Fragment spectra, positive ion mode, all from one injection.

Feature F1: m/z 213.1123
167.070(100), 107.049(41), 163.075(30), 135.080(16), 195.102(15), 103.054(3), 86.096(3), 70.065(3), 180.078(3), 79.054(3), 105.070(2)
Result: The ion is C11H17O4+. Class: Phenols. RT 151 s.
Peak formulas, by exact mass: 107.049 C7H7O+; 135.080 C9H11O+ (C2H6O3 lost); 163.075 C10H11O2+ (CH6O2 lost); 167.070 C9H11O3+ (C2H6O lost); 195.102 C11H15O3+ (H2O lost)

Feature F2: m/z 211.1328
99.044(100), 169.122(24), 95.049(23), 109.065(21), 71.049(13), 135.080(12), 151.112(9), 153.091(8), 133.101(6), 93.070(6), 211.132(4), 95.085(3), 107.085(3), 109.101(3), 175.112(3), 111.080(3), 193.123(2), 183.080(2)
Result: The ion is C12H19O3+. RT 137 s.
Peak formulas, by exact mass: 71.049 C4H7O+; 93.070 C7H9+; 95.049 C6H7O+; 99.044 C5H7O2+; 109.065 C7H9O+; 133.101 C10H13+ (C2H6O3 lost); 135.080 C9H11O+ (C3H8O2 lost); 151.112 C10H15O+ (C2H4O2 lost); 153.091 C9H13O2+ (C3H6O lost); 169.122 C10H17O2+ (C2H2O lost); 211.132 C12H19O3+ precursor

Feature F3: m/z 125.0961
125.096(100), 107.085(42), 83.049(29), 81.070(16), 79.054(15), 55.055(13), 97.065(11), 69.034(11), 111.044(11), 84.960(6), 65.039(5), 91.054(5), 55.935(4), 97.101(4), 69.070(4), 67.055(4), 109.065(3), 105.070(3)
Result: C8H13O+; most likely C8H12O as [M+H]+. No structure assigned. RT 141 s.
Possible structures for C8H12O [M+H]+ (probability): 0.05 2,4-dimethylcyclohex-2-en-1-one, CC1=CC(C)CCC1=O; 0.05 3,4-dimethylcyclohex-2-en-1-one, CC1=CC(=O)CCC1C; 0.03 1-(5-methylcyclopenten-1-yl)ethanone, CC(=O)C1=CCCC1C; 0.03 2,3-Dimethyl-2-cyclohexen-1-one, CC1=C(C)C(=O)CCC1; 0.84 none of these
Peak formulas, by exact mass: 55.055 C4H7+ (C4H6O lost); 65.039 C5H5+ (C3H8O lost); 67.055 C5H7+ (C3H6O lost); 69.034 C4H5O+ (C4H8 lost); 69.070 C5H9+ (C3H4O lost); 79.054 C6H7+ (C2H6O lost); 81.070 C6H9+ (C2H4O lost); 83.049 C5H7O+ (C3H6 lost); 91.054 C7H7+ (CH6O lost); 97.065 C6H9O+ (C2H4 lost); 97.101 C7H13+ (CO lost); 107.085 C8H11+ (H2O lost); 109.065 C7H9O+ (CH4 lost); 125.096 C8H13O+ precursor

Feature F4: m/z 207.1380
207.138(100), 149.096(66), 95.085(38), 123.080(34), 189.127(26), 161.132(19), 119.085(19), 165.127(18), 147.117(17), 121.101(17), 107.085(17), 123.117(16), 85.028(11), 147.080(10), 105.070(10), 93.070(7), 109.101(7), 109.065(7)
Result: The ion is C13H19O2+. RT 142 s.
Peak formulas, by exact mass: 85.028 C4H5O2+; 93.070 C7H9+; 95.085 C7H11+; 105.070 C8H9+; 107.085 C8H11+; 109.065 C7H9O+ (C6H10O lost); 109.101 C8H13+ (C5H6O2 lost); 119.085 C9H11+ (C4H8O2 lost); 121.101 C9H13+ (C4H6O2 lost); 123.080 C8H11O+ (C5H8O lost); 123.117 C9H15+ (C4H4O2 lost); 147.080 C10H11O+ (C3H8O lost); 147.117 C11H15+ (C2H4O2 lost); 149.096 C10H13O+ (C3H6O lost); 161.132 C12H17+ (CH2O2 lost); 165.127 C11H17O+ (C2H2O lost); 189.127 C13H17O+ (H2O lost); 207.138 C13H19O2+ precursor

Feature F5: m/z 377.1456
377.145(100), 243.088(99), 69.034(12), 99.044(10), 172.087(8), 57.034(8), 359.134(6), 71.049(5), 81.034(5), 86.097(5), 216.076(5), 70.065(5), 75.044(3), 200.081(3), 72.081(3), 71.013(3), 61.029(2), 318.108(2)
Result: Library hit: Riboflavin; C17H20N4O6; [M+H]+; Cc1cc2nc3c(=O)[nH]c(=O)nc-3n(CC(O)C(O)C(O)CO)c2cc1C. (Pteridines and derivatives). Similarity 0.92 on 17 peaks. RT 152 s.
Peak formulas, by exact mass: 57.034 C3H5O+; 61.029 C2H5O2+; 69.034 C4H5O+; 71.013 C3H3O2+; 71.049 C4H7O+; 75.044 C3H7O2+; 81.034 C5H5O+; 99.044 C5H7O2+; 172.087 C10H10N3+; 200.081 C11H10N3O+; 216.076 C11H10N3O2+; 243.088 C12H11N4O2+ (piece *n1c2nc(=O)[nH]c(=O)c-2nc2cc(C)c(C)cc21); 359.134 C17H19N4O5+ (H2O lost); 377.145 C17H21N4O6+ precursor

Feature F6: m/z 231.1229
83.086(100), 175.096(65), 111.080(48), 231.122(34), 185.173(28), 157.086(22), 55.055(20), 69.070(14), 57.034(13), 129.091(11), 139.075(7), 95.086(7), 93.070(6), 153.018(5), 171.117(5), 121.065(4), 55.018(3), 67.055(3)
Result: The ion is C11H19O5+. RT 163 s.
Possible structures for C11H18O5 [M+H]+ (probability): 0.24 8-(oxiran-2-ylmethoxy)-8-oxooctanoic acid, O=C(O)CCCCCCC(=O)OCC1CO1; 0.03 O=C1CCCCCCC(=O)OC(CO)CO1 (in silico); 0.73 none of these
Peak formulas, by exact mass: 55.055 C4H7+; 57.034 C3H5O+; 69.070 C5H9+; 83.086 C6H11+; 93.070 C7H9+; 95.086 C7H11+; 111.080 C7H11O+; 129.091 C7H13O2+; 139.075 C8H11O2+ (C3H8O3 lost); 157.086 C8H13O3+ (C3H6O2 lost); 175.096 C8H15O4+ (C3H4O lost); 231.122 C11H19O5+ precursor

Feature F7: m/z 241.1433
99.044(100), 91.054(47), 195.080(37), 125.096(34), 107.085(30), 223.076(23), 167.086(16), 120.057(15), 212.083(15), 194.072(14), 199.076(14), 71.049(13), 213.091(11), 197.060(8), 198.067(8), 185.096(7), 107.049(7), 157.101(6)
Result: The ion is C13H21O4+. RT 171 s.
Possible structures for C13H20O4 [M+H]+ (probability): 0.07 6,6-dimethylundecane-2,5,7,10-tetrone, CC(=O)CCC(=O)C(C)(C)C(=O)CCC(C)=O (in silico); 0.04 tridecane-2,5,8,12-tetrone, CC(=O)CCCC(=O)CCC(=O)CCC(C)=O; 0.04 tridecane-2,5,9,12-tetrone, CC(=O)CCC(=O)CCCC(=O)CCC(C)=O; 0.85 none of these
Peak formulas, by exact mass: 71.049 C4H7O+; 91.054 C7H7+; 99.044 C5H7O2+; 107.049 C7H7O+; 107.085 C8H11+; 120.057 C8H8O+•; 125.096 C8H13O+; 157.101 C12H13+ (CH8O4 lost)

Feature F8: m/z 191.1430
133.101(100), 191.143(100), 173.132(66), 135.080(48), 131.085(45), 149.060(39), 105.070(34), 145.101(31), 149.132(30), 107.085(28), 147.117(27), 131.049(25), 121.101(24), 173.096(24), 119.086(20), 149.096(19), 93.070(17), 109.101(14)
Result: The ion is C13H19O+. RT 158 s.
Peak formulas, by exact mass: 93.070 C7H9+ (C6H10O lost); 105.070 C8H9+ (C5H10O lost); 107.085 C8H11+ (C5H8O lost); 109.101 C8H13+ (C5H6O lost); 119.086 C9H11+ (C4H8O lost); 121.101 C9H13+ (C4H6O lost); 131.085 C10H11+ (C3H8O lost); 133.101 C10H13+ (C3H6O lost); 135.080 C9H11O+ (C4H8 lost); 145.101 C11H13+ (C2H6O lost); 147.117 C11H15+ (C2H4O lost); 149.096 C10H13O+ (C3H6 lost); 149.132 C11H17+ (C2H2O lost); 173.132 C13H17+ (H2O lost); 191.143 C13H19O+ precursor

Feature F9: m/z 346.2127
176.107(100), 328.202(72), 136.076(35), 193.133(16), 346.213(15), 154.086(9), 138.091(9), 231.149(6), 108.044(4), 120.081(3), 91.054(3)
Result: The ion is C19H28N3O3+. RT 151 s.
Peak formulas, by exact mass: 108.044 C6H6NO+; 136.076 C8H10NO+; 138.091 C8H12NO+; 154.086 C8H12NO2+; 176.107 C11H14NO+; 193.133 C11H17N2O+; 231.149 C14H19N2O+; 328.202 C19H26N3O2+ (H2O lost); 346.213 C19H28N3O3+ precursor

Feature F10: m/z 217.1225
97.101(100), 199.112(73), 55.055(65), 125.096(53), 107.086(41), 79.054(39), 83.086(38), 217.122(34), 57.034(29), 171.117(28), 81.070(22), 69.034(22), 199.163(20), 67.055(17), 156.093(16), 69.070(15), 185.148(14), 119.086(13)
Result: The ion is C14H17O2+. RT 156 s.
Peak formulas, by exact mass: 55.055 C4H7+; 57.034 C3H5O+; 67.055 C5H7+; 69.034 C4H5O+; 69.070 C5H9+; 79.054 C6H7+; 81.070 C6H9+; 83.086 C6H11+; 97.101 C7H13+; 107.086 C8H11+; 119.086 C9H11+ (C5H6O2 lost); 125.096 C8H13O+ (C6H4O lost); 156.093 C12H12+•; 171.117 C13H15+ (CH2O2 lost); 199.112 C14H15O+ (H2O lost); 217.122 C14H17O2+ precursor

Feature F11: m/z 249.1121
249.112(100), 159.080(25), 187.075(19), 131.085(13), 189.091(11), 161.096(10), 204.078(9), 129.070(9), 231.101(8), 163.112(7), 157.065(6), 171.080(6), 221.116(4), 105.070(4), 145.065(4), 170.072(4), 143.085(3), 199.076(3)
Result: The ion is C14H17O4+. RT 153 s.
Peak formulas, by exact mass: 105.070 C8H9+; 129.070 C10H9+; 131.085 C10H11+; 143.085 C11H11+; 145.065 C10H9O+; 157.065 C11H9O+ (C3H8O3 lost); 159.080 C11H11O+ (C3H6O3 lost); 161.096 C11H13O+ (C3H4O3 lost); 163.112 C11H15O+ (C3H2O3 lost); 170.072 C12H10O+•; 171.080 C12H11O+ (C2H6O3 lost); 187.075 C12H11O2+ (C2H6O2 lost); 189.091 C12H13O2+ (C2H4O2 lost); 199.076 C13H11O2+ (CH6O2 lost); 204.078 C12H12O3+•; 221.116 C13H17O3+ (CO lost); 231.101 C14H15O3+ (H2O lost); 249.112 C14H17O4+ precursor

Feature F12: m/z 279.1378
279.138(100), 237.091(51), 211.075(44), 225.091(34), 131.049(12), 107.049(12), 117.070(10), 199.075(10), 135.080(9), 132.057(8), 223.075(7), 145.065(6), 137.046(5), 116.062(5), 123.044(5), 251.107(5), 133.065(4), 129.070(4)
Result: The ion is C19H19O2+. RT 172 s.
Peak formulas, by exact mass: 107.049 C7H7O+; 116.062 C9H8+•; 117.070 C9H9+; 123.044 C7H7O2+; 129.070 C10H9+; 131.049 C9H7O+; 132.057 C9H8O+•; 133.065 C9H9O+; 135.080 C9H11O+; 145.065 C10H9O+; 199.075 C13H11O2+ (C6H8 lost); 211.075 C14H11O2+ (C5H8 lost); 223.075 C15H11O2+ (C4H8 lost); 225.091 C15H13O2+ (C4H6 lost); 237.091 C16H13O2+ (C3H6 lost); 251.107 C17H15O2+ (C2H4 lost); 279.138 C19H19O2+ precursor

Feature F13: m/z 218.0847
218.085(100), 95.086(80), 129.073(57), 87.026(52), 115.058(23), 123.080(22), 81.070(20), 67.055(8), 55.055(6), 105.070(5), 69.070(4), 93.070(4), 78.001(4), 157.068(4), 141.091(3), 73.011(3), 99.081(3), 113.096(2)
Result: The ion is C9H16NO3S+. RT 146 s.
Peak formulas, by exact mass: 55.055 C4H7+; 67.055 C5H7+; 69.070 C5H9+; 78.001 CH4NOS+; 81.070 C6H9+; 87.026 C4H7S+; 93.070 C7H9+; 95.086 C7H11+; 105.070 C8H9+; 115.058 C6H11S+; 123.080 C8H11O+ (CH5NO2S lost); 129.073 C7H13S+ (C2H3NO3 lost); 141.091 C8H13O2+ (CH3NOS lost); 157.068 C8H13OS+ (CH3NO2 lost); 218.085 C9H16NO3S+ precursor

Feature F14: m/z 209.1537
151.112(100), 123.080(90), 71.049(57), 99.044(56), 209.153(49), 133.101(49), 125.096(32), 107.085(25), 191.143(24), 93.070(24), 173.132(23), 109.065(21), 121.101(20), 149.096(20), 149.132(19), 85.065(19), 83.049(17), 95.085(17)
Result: The ion is C13H21O2+. RT 165 s.
Peak formulas, by exact mass: 71.049 C4H7O+; 83.049 C5H7O+; 85.065 C5H9O+; 93.070 C7H9+; 95.085 C7H11+; 99.044 C5H7O2+; 107.085 C8H11+; 109.065 C7H9O+; 121.101 C9H13+ (C4H8O2 lost); 123.080 C8H11O+ (C5H10O lost); 125.096 C8H13O+ (C5H8O lost); 133.101 C10H13+ (C3H8O2 lost); 149.096 C10H13O+ (C3H8O lost); 149.132 C11H17+ (C2H4O2 lost); 151.112 C10H15O+ (C3H6O lost); 173.132 C13H17+ (2 H2O lost); 191.143 C13H19O+ (H2O lost); 209.153 C13H21O2+ precursor

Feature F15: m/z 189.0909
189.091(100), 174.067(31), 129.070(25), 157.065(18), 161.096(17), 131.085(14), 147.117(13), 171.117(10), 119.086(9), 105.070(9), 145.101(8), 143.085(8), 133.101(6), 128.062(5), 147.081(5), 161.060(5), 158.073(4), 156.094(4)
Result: The ion is C12H13O2+. RT 171 s.
Peak formulas, by exact mass: 105.070 C8H9+ (C4H4O2 lost); 119.086 C9H11+ (C3H2O2 lost); 128.062 C10H8+•; 129.070 C10H9+ (C2H4O2 lost); 131.085 C10H11+ (C2H2O2 lost); 133.101 C10H13+ (C2O2 lost); 143.085 C11H11+ (CH2O2 lost); 145.101 C11H13+ (CO2 lost); 147.081 C10H11O+ (C2H2O lost); 157.065 C11H9O+ (CH4O lost); 158.073 C11H10O+•; 161.060 C10H9O2+ (C2H4 lost); 161.096 C11H13O+ (CO lost); 174.067 C11H10O2+•; 189.091 C12H13O2+ precursor

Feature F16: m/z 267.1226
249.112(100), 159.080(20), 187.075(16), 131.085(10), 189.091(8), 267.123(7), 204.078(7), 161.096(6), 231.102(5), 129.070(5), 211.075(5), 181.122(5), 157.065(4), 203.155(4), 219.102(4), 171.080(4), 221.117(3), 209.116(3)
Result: C14H19O5+; most likely C14H18O5 as [M+H]+. No structure assigned. RT 172 s.
Peak formulas, by exact mass: 129.070 C10H9+; 131.085 C10H11+; 157.065 C11H9O+; 159.080 C11H11O+; 161.096 C11H13O+; 181.122 C11H17O2+ (C3H2O3 lost); 187.075 C12H11O2+ (C2H8O3 lost); 189.091 C12H13O2+ (C2H6O3 lost); 219.102 C13H15O3+ (CH4O2 lost); 231.102 C14H15O3+ (2 H2O lost); 249.112 C14H17O4+ (H2O lost); 267.123 C14H19O5+ precursor

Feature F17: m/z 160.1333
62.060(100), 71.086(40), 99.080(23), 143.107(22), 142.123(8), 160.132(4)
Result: The ion is C8H18NO2+. Class: Organonitrogen compounds. RT 147 s.
Peak formulas, by exact mass: 62.060 C2H8NO+ (C6H10O lost); 71.086 C5H11+ (C3H7NO2 lost); 99.080 C6H11O+ (C2H7NO lost); 142.123 C8H16NO+ (H2O lost); 143.107 C8H15O2+ (NH3 lost); 160.132 C8H18NO2+ precursor

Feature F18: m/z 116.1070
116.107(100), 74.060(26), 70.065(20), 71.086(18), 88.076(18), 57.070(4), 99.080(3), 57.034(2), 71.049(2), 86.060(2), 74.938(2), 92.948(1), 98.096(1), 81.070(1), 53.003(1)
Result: The ion is C6H14NO+. Class: Fatty Acyls. RT 143 s.
Peak formulas, by exact mass: 57.034 C3H5O+ (C3H9N lost); 57.070 C4H9+ (C2H5NO lost); 70.065 C4H8N+ (C2H6O lost); 71.049 C4H7O+ (C2H7N lost); 71.086 C5H11+ (CH3NO lost); 74.060 C3H8NO+ (C3H6 lost); 86.060 C4H8NO+ (C2H6 lost); 88.076 C4H10NO+ (C2H4 lost); 99.080 C6H11O+ (NH3 lost); 116.107 C6H14NO+ precursor

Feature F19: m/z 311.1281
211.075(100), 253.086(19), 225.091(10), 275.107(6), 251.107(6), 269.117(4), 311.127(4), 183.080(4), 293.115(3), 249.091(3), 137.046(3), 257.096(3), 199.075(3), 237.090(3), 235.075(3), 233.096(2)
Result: The ion is C19H19O4+. RT 152 s.
Peak formulas, by exact mass: 211.075 C14H11O2+; 225.091 C15H13O2+ (C4H6O2 lost); 251.107 C17H15O2+ (C2H4O2 lost); 253.086 C16H13O3+ (C3H6O lost); 275.107 C19H15O2+ (2 H2O lost); 311.127 C19H19O4+ precursor

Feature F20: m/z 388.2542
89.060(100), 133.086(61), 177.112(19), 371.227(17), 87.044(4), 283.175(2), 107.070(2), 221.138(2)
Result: Best structure, with high confidence: Octaethylene glycol, OCCOCCOCCOCCOCCOCCOCCOCCO (C16H34O9, [M+NH4]+). RT 150 s.
Possible structures for C16H34O9 [M+NH4]+ (probability): 0.91 Octaethylene glycol, OCCOCCOCCOCCOCCOCCOCCOCCO; 0.09 none of these
Peak formulas, by exact mass: 89.060 C4H9O2+ (piece *CCOCCO); 133.086 C6H13O3+ (piece *CCOCCOCCO); 177.112 C8H17O4+ (piece *CCOCCOCCOCCO); 371.227 C16H35O9+ (NH3 lost)

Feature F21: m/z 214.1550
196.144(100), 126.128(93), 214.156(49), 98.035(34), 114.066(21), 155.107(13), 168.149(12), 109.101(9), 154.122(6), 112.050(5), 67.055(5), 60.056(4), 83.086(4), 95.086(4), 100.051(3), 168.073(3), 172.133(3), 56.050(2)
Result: C10H20N3O2+; most likely C10H19N3O2 as [M+H]+. No structure assigned. Class: Carboxylic acids and derivatives. RT 163 s.
Peak formulas, by exact mass: 67.055 C5H7+; 98.035 C3H4N3O+; 109.101 C8H13+; 112.050 C4H6N3O+; 114.066 C4H8N3O+; 126.128 C8H16N+ (C2H4N2O2 lost); 154.122 C9H16NO+ (CH4N2O lost); 155.107 C9H15O2+ (CH5N3 lost); 168.149 C9H18N3+ (CH2O2 lost); 196.144 C10H18N3O+ (H2O lost); 214.156 C10H20N3O2+ precursor

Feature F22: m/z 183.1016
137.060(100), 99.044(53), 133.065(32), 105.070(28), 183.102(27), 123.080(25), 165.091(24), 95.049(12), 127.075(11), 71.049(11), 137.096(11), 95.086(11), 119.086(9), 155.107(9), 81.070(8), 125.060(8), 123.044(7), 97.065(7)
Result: The ion is C10H15O3+. RT 147 s.
Peak formulas, by exact mass: 71.049 C4H7O+; 81.070 C6H9+; 95.049 C6H7O+ (C4H8O2 lost); 95.086 C7H11+ (C3H4O3 lost); 97.065 C6H9O+ (C4H6O2 lost); 99.044 C5H7O2+ (C5H8O lost); 105.070 C8H9+ (C2H6O3 lost); 119.086 C9H11+ (CH2O2 + H2O lost); 123.044 C7H7O2+ (C3H8O lost); 123.080 C8H11O+ (C2H4O2 lost); 125.060 C7H9O2+ (C3H6O lost); 127.075 C7H11O2+ (C3H4O lost); 133.065 C9H9O+ (CH6O2 lost); 137.060 C8H9O2+ (C2H6O lost); 137.096 C9H13O+ (CH2O2 lost); 155.107 C9H15O2+ (CO lost); 165.091 C10H13O2+ (H2O lost); 183.102 C10H15O3+ precursor

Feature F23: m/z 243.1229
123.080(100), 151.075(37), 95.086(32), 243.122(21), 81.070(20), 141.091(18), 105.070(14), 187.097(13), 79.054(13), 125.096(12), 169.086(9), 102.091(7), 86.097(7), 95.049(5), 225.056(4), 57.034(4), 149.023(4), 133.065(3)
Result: The ion is C12H19O5+. RT 146 s.
Peak formulas, by exact mass: 57.034 C3H5O+; 79.054 C6H7+; 81.070 C6H9+; 95.049 C6H7O+; 95.086 C7H11+; 105.070 C8H9+; 123.080 C8H11O+; 125.096 C8H13O+; 141.091 C8H13O2+; 151.075 C9H11O2+ (C3H8O3 lost); 169.086 C9H13O3+ (C3H6O2 lost); 187.097 C9H15O4+ (C3H4O lost); 243.122 C12H19O5+ precursor

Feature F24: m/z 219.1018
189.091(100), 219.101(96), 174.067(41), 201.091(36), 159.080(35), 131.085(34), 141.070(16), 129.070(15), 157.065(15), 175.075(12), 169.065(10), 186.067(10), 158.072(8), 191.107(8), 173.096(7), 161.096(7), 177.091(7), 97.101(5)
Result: The ion is C13H15O3+. RT 165 s.
Peak formulas, by exact mass: 129.070 C10H9+ (C3H6O3 lost); 131.085 C10H11+ (C3H4O3 lost); 141.070 C11H9+ (C2H6O3 lost); 157.065 C11H9O+ (C2H6O2 lost); 159.080 C11H11O+ (C2H4O2 lost); 161.096 C11H13O+ (C2H2O2 lost); 169.065 C12H9O+ (CH6O2 lost); 173.096 C12H13O+ (CH2O2 lost); 174.067 C11H10O2+•; 175.075 C11H11O2+ (C2H4O lost); 177.091 C11H13O2+ (C2H2O lost); 189.091 C12H13O2+ (CH2O lost); 191.107 C12H15O2+ (CO lost); 201.091 C13H13O2+ (H2O lost); 219.101 C13H15O3+ precursor

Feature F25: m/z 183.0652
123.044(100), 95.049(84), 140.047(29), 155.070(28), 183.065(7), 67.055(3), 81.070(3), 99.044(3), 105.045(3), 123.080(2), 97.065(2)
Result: C9H10O4, seen as [M+H]+. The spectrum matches Syringaldehyde, O(C)c1cc(C=O)cc(OC)c1O (MSI level 2). Class: Benzenoids / Phenols. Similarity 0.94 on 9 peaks. RT 159 s.
Peak formulas, by exact mass: 67.055 C5H7+; 95.049 C6H7O+ (C3H4O3 lost); 123.044 C7H7O2+ (C2H4O2 lost); 140.047 C7H8O3+•; 155.070 C8H11O3+ (CO lost); 183.065 C9H11O4+ precursor

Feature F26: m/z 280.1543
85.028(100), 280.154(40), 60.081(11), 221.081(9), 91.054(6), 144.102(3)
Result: Level 2: Phenylacetyl-carnitine | C15H22NO4 | [M]+ | C[N+](C)(C)CC(CC(=O)O)OC(=O)Cc1ccccc1. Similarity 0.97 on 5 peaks. RT 138 s.
Peak formulas, by exact mass: 60.081 C3H10N+ protonated trimethylamine; 85.028 C4H5O2+ acylcarnitine marker; 91.054 C7H7+ benzyl/tropylium; 144.102 C7H14NO2+; 221.081 C12H13O4+ (piece *CC(CC(=O)O)OC(=O)Cc1ccccc1); 280.154 C15H22NO4+ precursor

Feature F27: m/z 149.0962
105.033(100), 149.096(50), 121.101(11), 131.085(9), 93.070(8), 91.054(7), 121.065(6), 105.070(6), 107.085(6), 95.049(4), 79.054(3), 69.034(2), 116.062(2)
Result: The ion is C10H13O+. RT 143 s.
Peak formulas, by exact mass: 91.054 C7H7+ (C3H6O lost); 93.070 C7H9+ (C3H4O lost); 105.033 C7H5O+ (C3H8 lost); 105.070 C8H9+ (C2H4O lost); 107.085 C8H11+ (C2H2O lost); 121.065 C8H9O+ (C2H4 lost); 121.101 C9H13+ (CO lost); 131.085 C10H11+ (H2O lost); 149.096 C10H13O+ precursor

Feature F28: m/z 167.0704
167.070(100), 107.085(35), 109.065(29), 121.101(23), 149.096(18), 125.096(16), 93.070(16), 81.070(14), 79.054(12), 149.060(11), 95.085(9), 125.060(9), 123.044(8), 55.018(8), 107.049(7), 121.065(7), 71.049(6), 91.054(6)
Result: The ion is C9H11O3+. Possibly formed in the source. RT 153 s.
Peak formulas, by exact mass: 55.018 C3H3O+; 71.049 C4H7O+ (C5H4O2 lost); 79.054 C6H7+ (C3H4O3 lost); 81.070 C6H9+ (C3H2O3 lost); 91.054 C7H7+ (C2H4O3 lost); 93.070 C7H9+ (C2H2O3 lost); 95.085 C7H11+ (C2O3 lost); 107.049 C7H7O+ (C2H4O2 lost); 109.065 C7H9O+ (C2H2O2 lost); 121.065 C8H9O+ (CH2O2 lost); 123.044 C7H7O2+ (C2H4O lost); 125.060 C7H9O2+ (C2H2O lost); 149.060 C9H9O2+ (H2O lost); 167.070 C9H11O3+ precursor

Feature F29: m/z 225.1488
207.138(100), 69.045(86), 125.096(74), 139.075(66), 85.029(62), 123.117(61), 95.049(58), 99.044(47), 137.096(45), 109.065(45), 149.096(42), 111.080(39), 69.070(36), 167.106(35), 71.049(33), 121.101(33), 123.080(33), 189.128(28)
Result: C13H21O3+; most likely C13H20O3 as [M+H]+. No structure assigned. RT 160 s.
Peak formulas, by exact mass: 69.070 C5H9+; 71.049 C4H7O+; 85.029 C4H5O2+; 95.049 C6H7O+; 99.044 C5H7O2+; 109.065 C7H9O+; 111.080 C7H11O+; 121.101 C9H13+; 123.080 C8H11O+; 123.117 C9H15+; 125.096 C8H13O+; 137.096 C9H13O+ (C4H8O2 lost); 139.075 C8H11O2+ (C5H10O lost); 149.096 C10H13O+ (C3H8O2 lost); 167.106 C10H15O2+ (C3H6O lost); 189.128 C13H17O+ (2 H2O lost); 207.138 C13H19O2+ (H2O lost)

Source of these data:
Source given for the study: environmental samples
Mass spectrometer: Q Exactive
Method: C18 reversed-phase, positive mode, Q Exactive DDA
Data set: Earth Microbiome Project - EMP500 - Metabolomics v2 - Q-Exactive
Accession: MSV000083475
